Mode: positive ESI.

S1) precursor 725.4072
137.0571 <127>[C6H10NaO2+]  155.0676 <142>[C6H12NaO3+]  181.0231 <36>  186.8085 <39>  251.1253 <1000>[C12H20NaO4+]  269.1358 <488>[C12H22NaO5+]  365.1929 <820>[C18H30NaO6+]  383.2029 <470>[C18H32NaO7+]  414.1721 <33>  479.2620 <242>  497.2706 <158>[C24H42NaO9+]  504.2463 <35>  611.3326 <50>  657.2878 <35>  725.4048 <141>[C36H62NaO13+ (precursor)]
Likely formula C36H62O13 ([M+Na]+, ion C36H62NaO13+). It comes off at 463 s.

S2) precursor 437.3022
52.0824 <26>  55.9638 <27>  63.0648 <26>  66.9657 <25>  69.0702 <53>[C5H9+]  79.0535 <30>[C6H7+]  81.0700 <50>[C6H9+]  95.0855 <54>[C7H11+]  98.0297 <28>  109.1011 <40>[C8H13+]  135.1172 <32>  149.0575 <47>[C7H10NaO2+]  150.0651 <186>  151.0727 <102>[C7H12NaO2+]  437.3012 <1000>[C27H42NaO3+ (precursor)]
Ion formula C27H42NaO3+; adduct and structure open. This ion alone may not settle the call. It comes off at 475 s.

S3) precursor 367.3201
55.0547 <189>[C4H7+]  57.0340 <164>[C3H5O+]  57.0703 <344>[C4H9+]  67.0545 <378>[C5H7+]  69.0702 <357>[C5H9+]  71.0858 <281>[C5H11+]  79.0543 <127>[C6H7+]  81.0699 <797>[C6H9+]  83.0856 <292>[C6H11+]  85.0649 <187>[C5H9O+]  93.0699 <290>[C7H9+]  95.0854 <1000>[C7H11+]  97.0646 <140>[C6H9O+]  97.1012 <232>[C7H13+]  107.0854 <245>[C8H11+]  109.1012 <421>[C8H13+]  121.1011 <317>  123.1168 <252>  135.1167 <218>  169.1584 <125>  331.2269 <216>  349.3097 <497>[C23H41O2+]
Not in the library, but it fragments like FA 22:1 offset by +27.9949 = +CO. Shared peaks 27, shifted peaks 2. That gives C23H42O3 ([M+H]+). The scaffold is a hypothesis. It comes off at 444 s.

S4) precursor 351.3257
57.0703 <450>[C4H9+]  67.0546 <607>[C5H7+]  69.0701 <303>[C5H9+]  71.0858 <430>[C5H11+]  79.0543 <195>[C6H7+]  81.0700 <901>[C6H9+]  83.0856 <287>[C6H11+]  93.0698 <291>[C7H9+]  95.0854 <1000>[C7H11+]  97.1010 <178>[C7H13+]  107.0854 <276>[C8H11+]  109.1011 <512>[C8H13+]  121.1011 <378>  123.1167 <269>  133.1010 <181>  135.1167 <409>  141.1273 <243>[C9H17O+]  147.1167 <231>  149.1324 <173>  161.1326 <200>[C12H17+]  259.2053 <202>  333.3144 <173>[C23H41O+]
Ion formula C23H43O2+; adduct and structure open. It comes off at 394 s.

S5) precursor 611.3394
95.0856 <23>  100.8694 <20>  109.1005 <28>  115.1097 <25>  134.9182 <29>  137.0573 <102>[C6H10NaO2+]  155.0678 <142>[C6H12NaO3+]  156.9513 <23>  230.7739 <25>  250.8537 <26>  251.1251 <997>[C12H20NaO4+]  254.2209 <22>  269.1357 <623>[C12H22NaO5+]  296.7644 <22>  365.1933 <1000>[C18H30NaO6+]  383.2029 <538>[C18H32NaO7+]  479.2606 <230>[C24H40NaO8+]  497.2710 <155>[C24H42NaO9+]  597.7028 <28>  607.3826 <27>  611.3395 <670>[C30H52NaO11+ (precursor)]
Likely formula C30H52O11 ([M+Na]+, ion C30H52NaO11+). It comes off at 426 s.
Chance of each structure for C30H52O11 [M+Na]+: CCC(C)C(O)C(=O)OC(C(=O)OC(C(=O)OC(C(=O)OC(C(=O)O)C(C)CC)C(C)CC)C(C)CC)C(C)CC (in silico) 0.11; something else 0.89

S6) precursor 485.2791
55.0546 <37>[C4H7+]  57.0703 <62>[C4H9+]  67.0545 <32>[C5H7+]  69.0702 <326>[C5H9+]  81.0701 <78>[C6H9+]  83.0856 <148>[C6H11+]  93.0700 <30>[C7H9+]  95.0855 <40>[C7H11+]  105.0699 <35>[C8H9+]  107.0853 <36>[C8H11+]  109.1011 <32>[C8H13+]  121.1010 <33>  133.1010 <36>  135.1168 <38>  147.1167 <36>  149.1323 <24>  151.0729 <53>[C7H12NaO2+]  157.1017 <24>[C12H13+]  159.1173 <24>[C12H15+]  161.0961 <29>[C11H13O+]  449.3020 <231>[C28H42NaO3+]  485.2789 <1000>[C28H43ClNaO3+ (precursor)]
Likely formula C28H43ClO3 ([M+Na]+, ion C28H43ClNaO3+). It comes off at 485 s.
Chance of each structure for C28H43ClO3 [M+Na]+: Yonarasterol G, CC(C)C(C)C=CC(C)C1CCC2C3CC(Cl)C4(O)CC=CC(=O)C4(C)C3C(O)CC12C 0.19; something else 0.81

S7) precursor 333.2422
57.0703 <226>[C4H9+]  69.0701 <1000>[C5H9+]  81.0699 <154>[C6H9+]  83.0856 <360>[C6H11+]  93.0698 <343>[C7H9+]  95.0854 <255>[C7H11+]  107.0854 <332>[C8H11+]  109.1012 <122>[C8H13+]  121.1010 <224>  125.1323 <159>  135.1167 <149>  145.1009 <115>  147.1167 <148>  149.1323 <943>  163.1479 <154>[C12H19+]  173.0958 <117>  191.1064 <294>[C12H15O2+]  199.1478 <92>  219.2105 <155>  245.1536 <133>[C16H21O2+]  315.2315 <439>[C21H31O2+]  333.2404 <100>[C21H33O3+ (precursor)]
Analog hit: FA 20:3 | [M+H-H2O]+ | delta +43.9898 | +CO2. (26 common, 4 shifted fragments) Ion formula C21H33O3+. The scaffold is a hypothesis. It comes off at 468 s.

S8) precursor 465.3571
55.0547 <192>[C4H7+]  57.0703 <122>[C4H9+]  59.0496 <37>  67.0545 <632>[C5H7+]  69.0702 <304>[C5H9+]  71.0858 <125>[C5H11+]  81.0700 <163>[C6H9+]  83.0854 <396>[C6H11+]  85.1011 <44>[C6H13+]  93.0697 <48>[C7H9+]  95.0855 <97>[C7H11+]  97.1012 <312>[C7H13+]  107.0856 <51>[C8H11+]  109.1011 <1000>[C8H13+]  111.1165 <117>[C8H15+]  119.0855 <71>[C9H11+]  121.1013 <45>  137.0962 <71>[C9H13O+]  155.1062 <75>[C9H15O2+]  157.0637 <34>  173.1169 <198>[C9H17O3+]  465.3574 <456>[C28H49O5+ (precursor)]
Formula C28H48O5 ([M+H]+), rings plus double bonds: 5. No structure assigned. It comes off at 435 s.

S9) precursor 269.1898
81.0699 <27>[C6H9+]  93.0700 <40>[C7H9+]  95.0856 <35>[C7H11+]  107.0857 <32>[C8H11+]  131.0856 <32>[C10H11+]  145.1010 <49>  155.0863 <32>[C12H11+]  157.1011 <59>[C12H13+]  159.1167 <48>[C12H15+]  169.1011 <29>[C13H13+]  175.1115 <33>[C12H15O+]  183.1169 <43>[C14H15+]  185.1325 <36>[C14H17+]  195.1165 <84>[C15H15+]  199.1477 <53>[C15H19+]  209.1324 <67>[C16H17+]  211.1479 <233>[C16H19+]  225.1638 <32>[C17H21+]  227.1784 <30>[C17H23+]  241.1948 <62>[C18H25+]  251.1790 <253>[C19H23+]  269.1897 <1000>[C19H25O+ (precursor)]
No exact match. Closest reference: Dehydroepiandrosterone, CC12CCC3C(CC=C4CC(O)CCC43C)C1CCC2=O ([M+H-H2O]+ 271.2056), shifted by -2.0157 (-H2). 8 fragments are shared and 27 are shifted. Ion formula C19H25O+. The scaffold is a hypothesis. It comes off at 473 s.

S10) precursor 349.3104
57.0703 <497>[C4H9+]  67.0545 <769>[C5H7+]  69.0702 <365>[C5H9+]  71.0858 <531>[C5H11+]  79.0543 <377>[C6H7+]  81.0700 <1000>[C6H9+]  85.1013 <466>[C6H13+]  93.0699 <731>[C7H9+]  95.0855 <977>[C7H11+]  99.0804 <369>[C6H11O+]  105.0698 <287>[C8H9+]  107.0855 <543>[C8H11+]  109.1011 <620>[C8H13+]  113.0960 <449>[C7H13O+]  119.0855 <272>[C9H11+]  121.1010 <613>  133.1010 <342>  135.1166 <329>  147.1167 <292>  151.1118 <276>[C10H15O+]  277.2163 <513>[C18H29O2+]  349.3096 <443>[C23H41O2+ (precursor)]
Ion formula C23H41O2+; adduct and structure open. It comes off at 420 s.

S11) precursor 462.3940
57.0704 <53>[C4H9+]  69.0703 <92>[C5H9+]  71.0858 <41>[C5H11+]  81.0700 <40>[C6H9+]  83.0856 <71>[C6H11+]  95.0857 <53>[C7H11+]  97.1013 <42>[C7H13+]  124.0756 <36>  137.0597 <54>[C8H9O2+]  138.0913 <71>[C8H12NO+]  139.0753 <137>[C8H11O2+]  154.0862 <410>[C8H12NO2+]  164.0710 <59>[C9H10NO2+]  180.1017 <212>[C10H14NO2+]  182.0812 <184>[C9H12NO3+]  192.1009 <60>[C11H14NO2+]  268.2997 <33>  417.3743 <52>  426.3726 <52>[C29H48NO+]  444.3833 <1000>[C29H50NO2+]  445.3681 <48>[C29H49O3+]  462.3944 <258>[C29H52NO3+ (precursor)]
Ion formula C29H52NO3+; adduct and structure open. It comes off at 547 s.

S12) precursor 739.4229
91.8710 <34>  137.0571 <115>[C6H10NaO2+]  155.0677 <126>[C6H12NaO3+]  251.1252 <1000>[C12H20NaO4+]  265.1408 <648>[C13H22NaO4+]  269.1358 <649>[C12H22NaO5+]  331.7581 <33>  365.1931 <608>[C18H30NaO6+]  379.2083 <783>[C19H32NaO6+]  383.2034 <565>[C18H32NaO7+]  479.2643 <60>[C26H39O8+]  493.2770 <322>[C25H42NaO8+]  493.7299 <34>  497.2727 <248>  527.0551 <32>  607.3439 <86>[C31H52NaO10+]  611.3371 <52>  739.4194 <199>[C37H64NaO13+ (precursor)]
Likely formula C37H64O13 ([M+Na]+, ion C37H64NaO13+). It comes off at 500 s.

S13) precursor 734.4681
55.0183 <142>[C3H3O+]  69.0701 <294>[C5H9+]  73.0649 <21>  97.0648 <1000>[C6H9O+]  115.0753 <412>[C6H11O2+]  129.0909 <231>[C7H13O2+]  211.1327 <151>[C12H19O3+]  229.1439 <42>[C12H21O4+]  243.1601 <31>
Likely formula C37H64O13 ([M+NH4]+, ion C37H68NO13+). It comes off at 498 s.

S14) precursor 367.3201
57.0339 <174>  57.0703 <341>  67.0545 <524>[C5H7+]  69.0701 <292>  71.0857 <231>  79.0543 <202>[C6H7+]  81.0700 <845>[C6H9+]  83.0856 <312>[C6H11+]  93.0699 <344>[C7H9+]  95.0855 <1000>[C7H11+]  97.1010 <214>[C7H13+]  105.0698 <186>[C8H9+]  107.0853 <312>[C8H11+]  109.1011 <493>[C8H13+]  119.0857 <218>[C9H11+]  121.1012 <439>  123.1165 <192>  133.1009 <190>  135.1167 <286>  331.2271 <269>  331.2984 <168>[C23H39O+]  349.3103 <501>[C23H41O2+]
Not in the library, but it fragments like FA 20:2 offset by +58.0419 = +C3H6O. 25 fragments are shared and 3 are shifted. That gives C23H42O3 ([M+H]+). The link is tentative. It comes off at 414 s.

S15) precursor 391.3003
57.0703 <97>[C4H9+]  67.0545 <73>[C5H7+]  69.0701 <426>[C5H9+]  81.0699 <182>[C6H9+]  83.0856 <165>[C6H11+]  93.0700 <75>[C7H9+]  95.0854 <184>[C7H11+]  107.0855 <102>[C8H11+]  109.1011 <91>[C8H13+]  121.1012 <59>  157.1010 <62>[C12H13+]  173.0961 <118>[C12H13O+]  183.1171 <74>[C14H15+]  209.1324 <62>[C16H17+]  227.1431 <89>[C16H19O+]  249.1649 <58>  265.1584 <91>[C19H21O+]  267.1742 <76>[C19H23O+]  303.2104 <62>[C23H27+]  321.2217 <64>[C23H29O+]  373.2892 <78>[C28H37+]  391.2993 <1000>[C28H39O+ (precursor)]
Ion formula C28H39O+; adduct and structure open. It comes off at 445 s.

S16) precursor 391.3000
57.0703 <196>[C4H9+]  67.0546 <148>[C5H7+]  69.0701 <653>[C5H9+]  81.0699 <308>[C6H9+]  83.0855 <234>[C6H11+]  93.0698 <150>[C7H9+]  95.0853 <357>[C7H11+]  107.0854 <220>[C8H11+]  121.1013 <158>  183.1168 <137>[C14H15+]  209.1323 <182>[C16H17+]  223.1479 <146>[C17H19+]  227.1431 <192>[C16H19O+]  247.1474 <143>[C19H19+]  248.1553 <125>[C19H20+•]  249.1629 <137>[C19H21+]  265.1584 <173>[C19H21O+]  267.1739 <122>[C19H23O+]  303.2108 <131>[C23H27+]  321.2214 <147>[C23H29O+]  373.2885 <360>[C28H37+]  391.2990 <1000>[C28H39O+ (precursor)]
Ion formula C28H39O+; adduct and structure open. It comes off at 471 s.

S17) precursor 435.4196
55.0547 <198>[C4H7+]  57.0340 <82>[C3H5O+]  57.0704 <184>[C4H9+]  67.0546 <374>[C5H7+]  69.0702 <342>[C5H9+]  71.0495 <116>[C4H7O+]  81.0701 <1000>[C6H9+]  83.0857 <553>[C6H11+]  85.1009 <96>[C6H13+]  93.0699 <113>[C7H9+]  95.0856 <897>[C7H11+]  97.1012 <409>[C7H13+]  109.1012 <793>[C8H13+]  111.1169 <172>[C8H15+]  121.1012 <156>  123.1168 <832>  133.1012 <286>  135.1165 <110>  137.1323 <174>[C10H17+]  187.1325 <93>  417.4073 <142>  435.4205 <205>[C29H55O2+ (precursor)]
Ion formula C29H55O2+; adduct and structure open. It comes off at 544 s.

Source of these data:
Source given for the study: environmental samples
Acquired on: Q Exactive
Sample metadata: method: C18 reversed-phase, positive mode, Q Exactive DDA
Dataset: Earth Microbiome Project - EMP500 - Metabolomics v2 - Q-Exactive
